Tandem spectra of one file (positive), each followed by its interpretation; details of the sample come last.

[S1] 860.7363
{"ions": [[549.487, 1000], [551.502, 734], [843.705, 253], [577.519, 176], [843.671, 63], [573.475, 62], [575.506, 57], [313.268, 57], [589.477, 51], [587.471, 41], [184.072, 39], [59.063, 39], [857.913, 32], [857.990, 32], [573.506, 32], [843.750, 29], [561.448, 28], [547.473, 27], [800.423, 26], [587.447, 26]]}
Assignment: Likely formula C53H94O7 ([M+NH4]+, ion C53H98NO7+). Eluted at 9.8 min.
Peak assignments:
549.487 = C35H65O4+
551.502 = C35H67O4+
573.475 = C33H65O7+
575.506 = C37H67O4+
577.519 = C37H69O4+
587.471 = C37H63O5+
843.705 = C53H95O7+ loss of NH3

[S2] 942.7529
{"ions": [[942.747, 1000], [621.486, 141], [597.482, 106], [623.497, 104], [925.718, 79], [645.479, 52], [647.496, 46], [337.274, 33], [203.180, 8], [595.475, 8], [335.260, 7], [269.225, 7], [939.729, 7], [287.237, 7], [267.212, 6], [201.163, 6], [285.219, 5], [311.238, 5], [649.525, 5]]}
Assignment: The ion is best explained as C61H100NO6+. Eluted at 9.8 min.
Peak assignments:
203.180 = C15H23+
267.212 = C20H27+
269.225 = C20H29+
287.237 = C20H31O+
335.260 = C21H35O3+
337.274 = C21H37O3+
595.475 = C39H63O4+
621.486 = C41H65O4+
645.479 = C42H63NO4+•
647.496 = C42H65NO4+•
942.747 = C61H100NO6+ precursor

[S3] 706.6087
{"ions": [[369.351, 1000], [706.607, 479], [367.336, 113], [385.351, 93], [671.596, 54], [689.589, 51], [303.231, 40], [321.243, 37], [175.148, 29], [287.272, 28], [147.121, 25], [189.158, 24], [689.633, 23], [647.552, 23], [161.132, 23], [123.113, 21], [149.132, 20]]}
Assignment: Lipid CE 20:4;O (C47H76O3, [M+NH4]+); chains and positions are not fixed. Eluted at 9.8 min.
Peak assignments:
303.231 = C20H31O2+
367.336 = C27H43+
369.351 = C27H45+
689.589 = C47H77O3+ loss of NH3
706.607 = C47H80NO3+ precursor

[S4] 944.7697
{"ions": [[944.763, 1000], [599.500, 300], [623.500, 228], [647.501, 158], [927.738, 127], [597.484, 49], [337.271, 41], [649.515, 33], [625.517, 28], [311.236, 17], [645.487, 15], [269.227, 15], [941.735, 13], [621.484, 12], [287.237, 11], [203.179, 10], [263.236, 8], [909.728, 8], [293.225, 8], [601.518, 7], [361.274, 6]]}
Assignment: The ion is best explained as C61H102NO6+. Eluted at 10.0 min.
Peak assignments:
269.227 = C20H29+
311.236 = C22H31O+
625.517 = C41H69O4+
645.487 = C43H65O4+
647.501 = C43H67O4+
944.763 = C61H102NO6+ precursor

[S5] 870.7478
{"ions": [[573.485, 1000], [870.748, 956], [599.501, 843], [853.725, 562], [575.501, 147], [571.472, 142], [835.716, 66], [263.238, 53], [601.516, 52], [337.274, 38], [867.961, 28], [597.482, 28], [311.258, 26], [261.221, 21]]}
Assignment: triacylglycerol; TG 52:5; C55H96O6; [M+NH4]+. Only the total of carbons and double bonds is known. Eluted at 10.0 min.
Peak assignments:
263.238 = C18H31O+
571.472 = C37H63O4+
575.501 = C37H67O4+
599.501 = C39H67O4+
835.716 = C55H95O5+ loss of H2O + NH3
853.725 = C55H97O6+ loss of NH3
870.748 = C55H100NO6+ precursor

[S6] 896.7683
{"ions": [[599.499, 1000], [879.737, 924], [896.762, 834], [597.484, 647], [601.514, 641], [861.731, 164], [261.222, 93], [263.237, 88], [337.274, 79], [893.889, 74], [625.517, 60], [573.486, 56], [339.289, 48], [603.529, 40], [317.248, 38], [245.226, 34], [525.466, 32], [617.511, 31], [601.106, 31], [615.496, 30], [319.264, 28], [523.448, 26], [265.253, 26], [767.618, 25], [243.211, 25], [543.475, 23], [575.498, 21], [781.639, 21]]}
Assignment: The ion is best explained as C57H102NO6+. Eluted at 10.1 min.
Peak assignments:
261.222 = C18H29O+
263.237 = C18H31O+
337.274 = C21H37O3+
339.289 = C21H39O3+
573.486 = C37H65O4+
625.517 = C41H69O4+
861.731 = C57H97O5+ loss of H2O + NH3
896.762 = C57H102NO6+ precursor

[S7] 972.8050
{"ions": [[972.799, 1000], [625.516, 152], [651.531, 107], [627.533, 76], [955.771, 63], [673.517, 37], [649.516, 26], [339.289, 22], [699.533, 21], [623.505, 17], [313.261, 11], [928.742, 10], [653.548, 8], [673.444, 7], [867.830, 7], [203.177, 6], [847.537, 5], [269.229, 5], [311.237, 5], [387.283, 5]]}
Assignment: [M+NH4]+ of TG 60:10, C63H102O6 (rule-based lipid annotation). Only the total of carbons and double bonds is known. Eluted at 10.3 min.
Peak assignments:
339.289 = C21H39O3+
623.505 = C41H67O4+
625.516 = C41H69O4+
627.533 = C41H71O4+
649.516 = C43H69O4+
653.548 = C43H73O4+
673.517 = C45H69O4+
699.533 = C47H71O4+
928.742 = C60H98NO6+ loss of C3H8
955.771 = C63H103O6+ loss of NH3
972.799 = C63H106NO6+ precursor

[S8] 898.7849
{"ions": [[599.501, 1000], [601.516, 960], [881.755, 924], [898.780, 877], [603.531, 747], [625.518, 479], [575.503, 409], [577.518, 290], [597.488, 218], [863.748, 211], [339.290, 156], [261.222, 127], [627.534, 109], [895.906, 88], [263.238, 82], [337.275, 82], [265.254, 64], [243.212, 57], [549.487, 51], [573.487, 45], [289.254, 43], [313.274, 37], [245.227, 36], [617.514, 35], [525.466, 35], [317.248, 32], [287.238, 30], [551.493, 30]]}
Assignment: [M+NH4]+ of TG 54:5, C57H100O6 (rule-based lipid annotation). Sum composition; the individual chains are not resolved. Eluted at 10.3 min.
Peak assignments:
243.212 = C18H27+
261.222 = C18H29O+
263.238 = C18H31O+
265.254 = C18H33O+
289.254 = C20H33O+
337.275 = C21H37O3+
339.290 = C21H39O3+
549.487 = C35H65O4+
573.487 = C37H65O4+
575.503 = C37H67O4+
577.518 = C37H69O4+
597.488 = C39H65O4+
599.501 = C39H67O4+
625.518 = C41H69O4+
627.534 = C41H71O4+
863.748 = C57H99O5+ loss of H2O + NH3
881.755 = C57H101O6+ loss of NH3
898.780 = C57H104NO6+ precursor

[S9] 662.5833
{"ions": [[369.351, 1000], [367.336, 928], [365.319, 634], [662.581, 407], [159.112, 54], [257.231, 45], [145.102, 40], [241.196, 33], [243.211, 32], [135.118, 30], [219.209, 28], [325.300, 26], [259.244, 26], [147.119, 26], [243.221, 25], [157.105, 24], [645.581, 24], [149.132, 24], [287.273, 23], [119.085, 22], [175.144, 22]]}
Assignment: Fragments are those of a cholesteryl ester. Mass fits CE 18:4, C45H72O2, as [M+NH4]+. The chain is known only by its carbons and double bonds. Eluted at 10.4 min.
Peak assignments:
365.319 = C27H41+
367.336 = C27H43+
369.351 = C27H45+
662.581 = C45H76NO2+ precursor

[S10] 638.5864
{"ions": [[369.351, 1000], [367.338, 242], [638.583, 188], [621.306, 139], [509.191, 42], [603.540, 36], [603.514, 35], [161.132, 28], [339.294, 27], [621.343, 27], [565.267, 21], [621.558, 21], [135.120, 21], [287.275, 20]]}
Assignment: Level 3: CE 16:2 | C43H72O2 | [M+NH4]+. Eluted at 10.5 min.
Peak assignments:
367.338 = C27H43+
369.351 = C27H45+
638.583 = C43H76NO2+ precursor

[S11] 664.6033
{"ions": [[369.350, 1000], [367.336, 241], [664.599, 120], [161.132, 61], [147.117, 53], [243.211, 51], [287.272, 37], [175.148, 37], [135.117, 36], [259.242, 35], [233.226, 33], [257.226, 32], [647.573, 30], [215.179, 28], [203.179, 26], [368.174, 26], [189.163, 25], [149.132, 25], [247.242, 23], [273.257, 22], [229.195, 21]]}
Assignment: Fragments are those of a cholesteryl ester. Mass fits CE 18:3, C45H74O2, as [M+NH4]+. Double-bond position and branching are not determined. Eluted at 10.6 min.
Peak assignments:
147.117 = C11H15+
161.132 = C12H17+
243.211 = C18H27+
367.336 = C27H43+
369.350 = C27H45+
664.599 = C45H78NO2+ precursor

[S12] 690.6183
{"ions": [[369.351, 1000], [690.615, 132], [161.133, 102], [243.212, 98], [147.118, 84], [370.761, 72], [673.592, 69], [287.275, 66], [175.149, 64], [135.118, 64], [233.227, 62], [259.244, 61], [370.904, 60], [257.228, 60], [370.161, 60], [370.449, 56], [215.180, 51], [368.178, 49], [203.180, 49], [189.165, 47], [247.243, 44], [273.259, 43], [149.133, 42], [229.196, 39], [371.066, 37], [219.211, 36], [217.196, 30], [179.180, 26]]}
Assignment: cholesteryl ester; CE 20:4; C47H76O2; [M+NH4]+. Eluted at 10.6 min.
Peak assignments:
135.118 = C10H15+
147.118 = C11H15+
149.133 = C11H17+
161.133 = C12H17+
175.149 = C13H19+
189.165 = C14H21+
203.180 = C15H23+
215.180 = C16H23+
233.227 = C17H29+
243.212 = C18H27+
247.243 = C18H31+
257.228 = C19H29+
259.244 = C19H31+
273.259 = C20H33+
287.275 = C21H35+
369.351 = C27H45+
673.592 = C47H77O2+ loss of NH3
690.615 = C47H80NO2+ precursor

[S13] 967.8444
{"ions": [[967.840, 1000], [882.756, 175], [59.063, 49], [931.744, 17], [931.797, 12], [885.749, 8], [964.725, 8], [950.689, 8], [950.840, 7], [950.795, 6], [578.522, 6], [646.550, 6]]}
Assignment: Ion formula C61H111N2O6+; adduct and structure open. Another ion of the same compound would help confirm this. Eluted at 10.6 min.
Peak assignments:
882.756 = C56H100NO6+ loss of C5H11N
967.840 = C61H111N2O6+ precursor

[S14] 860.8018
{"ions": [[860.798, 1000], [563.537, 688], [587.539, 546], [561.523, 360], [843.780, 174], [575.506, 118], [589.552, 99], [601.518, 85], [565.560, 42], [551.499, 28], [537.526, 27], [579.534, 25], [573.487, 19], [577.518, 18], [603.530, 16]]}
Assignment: [M+NH4]+ of C55H102O5. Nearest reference: TG O-52:3; the fit is partial. Eluted at 10.9 min.
Peak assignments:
561.523 = C37H69O3+
563.537 = C37H71O3+
575.506 = C37H67O4+
587.539 = C39H71O3+

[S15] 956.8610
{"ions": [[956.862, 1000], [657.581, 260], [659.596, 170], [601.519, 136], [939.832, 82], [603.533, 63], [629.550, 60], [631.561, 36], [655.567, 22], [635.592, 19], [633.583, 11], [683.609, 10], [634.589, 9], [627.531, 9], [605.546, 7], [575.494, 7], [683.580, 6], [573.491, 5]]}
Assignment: Ion formula C61H114NO6+; adduct and structure open. Likely class: Glycerolipids. Eluted at 10.9 min.
Peak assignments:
601.519 = C39H69O4+
603.533 = C39H71O4+
629.550 = C41H73O4+
633.583 = C41H77O4+
655.567 = C43H75O4+
657.581 = C43H77O4+
659.596 = C43H79O4+
956.862 = C61H114NO6+ precursor

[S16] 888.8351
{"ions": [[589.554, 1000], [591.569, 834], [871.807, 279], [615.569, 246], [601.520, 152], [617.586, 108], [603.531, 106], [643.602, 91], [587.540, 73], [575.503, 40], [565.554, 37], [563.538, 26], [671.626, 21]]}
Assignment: Ion formula C57H110NO5+; adduct and structure open. Eluted at 11.1 min.
Peak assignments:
587.540 = C39H71O3+
589.554 = C39H73O3+
591.569 = C39H75O3+
615.569 = C41H75O3+
617.586 = C41H77O3+
643.602 = C43H79O3+

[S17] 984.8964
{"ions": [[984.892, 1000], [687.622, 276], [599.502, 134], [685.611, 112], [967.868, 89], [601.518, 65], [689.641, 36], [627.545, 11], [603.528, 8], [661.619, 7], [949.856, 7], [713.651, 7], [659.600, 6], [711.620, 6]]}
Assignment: Ion formula C63H118NO6+; adduct and structure open. Eluted at 11.2 min.
Peak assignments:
599.502 = C39H67O4+
601.518 = C39H69O4+
685.611 = C45H81O4+
687.622 = C44H81NO4+•
967.868 = C63H115O6+ loss of NH3
984.892 = C63H118NO6+ precursor

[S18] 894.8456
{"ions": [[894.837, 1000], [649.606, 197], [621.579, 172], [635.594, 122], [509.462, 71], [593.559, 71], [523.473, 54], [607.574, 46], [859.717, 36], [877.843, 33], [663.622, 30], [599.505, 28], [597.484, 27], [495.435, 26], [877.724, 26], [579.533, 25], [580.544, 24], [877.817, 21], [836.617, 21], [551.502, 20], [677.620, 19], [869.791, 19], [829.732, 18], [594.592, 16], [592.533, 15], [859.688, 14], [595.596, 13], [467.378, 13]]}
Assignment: Level 4: C56H112NO6+. Eluted at 11.3 min.
Peak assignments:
523.473 = C33H63O4+
551.502 = C35H67O4+
579.533 = C37H71O4+
621.579 = C40H77O4+

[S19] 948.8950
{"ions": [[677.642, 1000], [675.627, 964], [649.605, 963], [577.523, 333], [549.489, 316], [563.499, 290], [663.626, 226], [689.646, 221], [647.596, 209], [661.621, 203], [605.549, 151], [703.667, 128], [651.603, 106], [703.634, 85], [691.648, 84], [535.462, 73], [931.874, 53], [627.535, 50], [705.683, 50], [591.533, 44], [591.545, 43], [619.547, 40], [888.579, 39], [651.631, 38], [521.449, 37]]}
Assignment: Ion formula C60H118NO6+; adduct and structure open. Likely class: Glycerolipids. Eluted at 11.5 min.
Peak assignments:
549.489 = C35H65O4+
577.523 = C37H69O4+
591.533 = C38H71O4+
605.549 = C39H73O4+
647.596 = C42H79O4+
663.626 = C43H83O4+
675.627 = C44H83O4+
677.642 = C44H85O4+
689.646 = C45H85O4+
931.874 = C60H115O6+ loss of NH3

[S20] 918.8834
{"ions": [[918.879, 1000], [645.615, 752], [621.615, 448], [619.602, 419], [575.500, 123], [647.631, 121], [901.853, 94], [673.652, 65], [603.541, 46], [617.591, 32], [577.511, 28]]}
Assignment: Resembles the [M+NH4]+ spectrum of TG 58:2 (m/z 960.8954); the precursor differs by -C2H2O. 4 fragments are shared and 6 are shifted. Ion C59H116NO5+, neutral C59H112O5. Treat the relationship as a lead only. Eluted at 11.6 min.
Peak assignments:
617.591 = C41H77O3+
619.602 = C41H79O3+
621.615 = C41H81O3+
645.615 = C43H81O3+
647.631 = C43H83O3+
673.652 = C45H85O3+
918.879 = C59H116NO5+ precursor

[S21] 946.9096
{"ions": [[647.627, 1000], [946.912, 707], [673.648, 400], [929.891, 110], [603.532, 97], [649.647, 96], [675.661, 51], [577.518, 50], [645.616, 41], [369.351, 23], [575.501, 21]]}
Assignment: Ion formula C61H120NO5+; adduct and structure open. Eluted at 11.9 min.
Peak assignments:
577.518 = C37H69O4+
645.616 = C43H81O3+
649.647 = C43H85O3+
673.648 = C45H85O3+
929.891 = C61H117O5+ loss of NH3
946.912 = C61H120NO5+ precursor

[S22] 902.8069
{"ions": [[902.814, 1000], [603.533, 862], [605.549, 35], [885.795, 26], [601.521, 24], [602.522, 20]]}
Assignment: Ion formula probably C57H108NO6+. Eluted at 14.2 min.
Peak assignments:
603.533 = C39H71O4+
605.549 = C39H73O4+
902.814 = C57H108NO6+ precursor

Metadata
Organism or sample type: Homo sapiens
Study design: Plasma from patients with treatment-resistant depression undergoing electroconvulsive therapy was profiled by untargeted LC-MS. Samples were taken before the first ECT treatment and about 3 weeks later, before the tenth treatment, to look for biomarkers of treatment response.
Time: about 3 weeks, before tenth ECT
Material: blood plasma
Method: QTOF positive mode
Treatment: electroconvulsive therapy
Clinical group: treatment-resistant depression
Study: Metabolomics Workbench ST000775 - GNPS - Michigan Biomarkers for Refractory Depression (Bluebird) metabolomics pilot study
Keywords: Metabolomics Workbench, ST000775, MS analysis
